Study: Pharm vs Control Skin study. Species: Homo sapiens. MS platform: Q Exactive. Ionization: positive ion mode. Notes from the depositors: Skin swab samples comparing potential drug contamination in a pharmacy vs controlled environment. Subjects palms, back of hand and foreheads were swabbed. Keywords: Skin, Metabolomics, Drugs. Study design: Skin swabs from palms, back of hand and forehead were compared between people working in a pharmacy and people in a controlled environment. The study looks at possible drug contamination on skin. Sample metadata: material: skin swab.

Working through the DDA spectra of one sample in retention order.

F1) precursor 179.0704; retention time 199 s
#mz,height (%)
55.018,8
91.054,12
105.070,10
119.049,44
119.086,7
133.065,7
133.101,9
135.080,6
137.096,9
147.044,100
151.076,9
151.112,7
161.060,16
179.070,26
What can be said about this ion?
The ion is C10H11O3+.
Peak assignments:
- 55.018 C3H3O+
- 91.054 C7H7+ loss of C3H4O3
- 105.070 C8H9+ loss of C2H2O3
- 119.049 C8H7O+ loss of C2H4O2
- 133.065 C9H9O+ loss of CH2O2
- 135.080 C9H11O+ loss of CO2
- 147.044 C9H7O2+ loss of CH4O
- 151.076 C9H11O2+ loss of CO
- 161.060 C10H9O2+ loss of H2O
- 179.070 C10H11O3+ precursor

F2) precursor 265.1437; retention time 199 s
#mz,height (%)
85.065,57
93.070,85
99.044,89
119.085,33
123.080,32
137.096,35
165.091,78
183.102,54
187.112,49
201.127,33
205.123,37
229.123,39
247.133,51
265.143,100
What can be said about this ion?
The ion is C15H21O4+.
Peak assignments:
- 85.065 C5H9O+
- 93.070 C7H9+
- 99.044 C5H7O2+
- 119.085 C9H11+
- 123.080 C8H11O+
- 137.096 C9H13O+
- 165.091 C10H13O2+
- 183.102 C10H15O3+ loss of C5H6O
- 187.112 C13H15O+ loss of C2H6O3
- 201.127 C14H17O+ loss of CH2O2 + H2O
- 205.123 C13H17O2+ loss of C2H4O2
- 229.123 C15H17O2+ loss of 2 H2O
- 247.133 C15H19O3+ loss of H2O
- 265.143 C15H21O4+ precursor

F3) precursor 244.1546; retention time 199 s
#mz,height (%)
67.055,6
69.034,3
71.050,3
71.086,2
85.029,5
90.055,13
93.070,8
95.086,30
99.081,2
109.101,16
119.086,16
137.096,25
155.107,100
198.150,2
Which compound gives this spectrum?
The ion is C12H22NO4+.
Peak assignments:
- 67.055 C5H7+
- 85.029 C4H5O2+
- 90.055 C3H8NO2+
- 93.070 C7H9+
- 95.086 C7H11+
- 109.101 C8H13+
- 119.086 C9H11+
- 137.096 C9H13O+
- 155.107 C9H15O2+ loss of C3H7NO2

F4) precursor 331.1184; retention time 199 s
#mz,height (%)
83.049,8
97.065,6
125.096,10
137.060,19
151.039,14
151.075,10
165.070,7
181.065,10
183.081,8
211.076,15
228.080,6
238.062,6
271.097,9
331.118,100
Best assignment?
Ion formula probably C18H19O6+.
Peak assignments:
- 83.049 C5H7O+
- 97.065 C6H9O+
- 125.096 C8H13O+
- 137.060 C8H9O2+
- 151.039 C8H7O3+
- 151.075 C9H11O2+
- 165.070 C13H9+
- 181.065 C13H9O+
- 183.081 C13H11O+
- 211.076 C14H11O2+
- 238.062 C15H10O3+•
- 271.097 C16H15O4+ loss of C2H4O2
- 331.118 C18H19O6+ precursor

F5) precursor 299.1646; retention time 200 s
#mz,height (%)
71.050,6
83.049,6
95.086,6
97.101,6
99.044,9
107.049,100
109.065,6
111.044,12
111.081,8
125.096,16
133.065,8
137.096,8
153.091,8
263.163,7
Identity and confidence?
The ion is C19H23O3+.
Peak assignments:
- 71.050 C4H7O+
- 83.049 C5H7O+
- 95.086 C7H11+
- 97.101 C7H13+
- 99.044 C5H7O2+
- 107.049 C7H7O+
- 109.065 C7H9O+
- 111.044 C6H7O2+
- 111.081 C7H11O+
- 125.096 C8H13O+
- 133.065 C9H9O+
- 137.096 C9H13O+
- 153.091 C9H13O2+
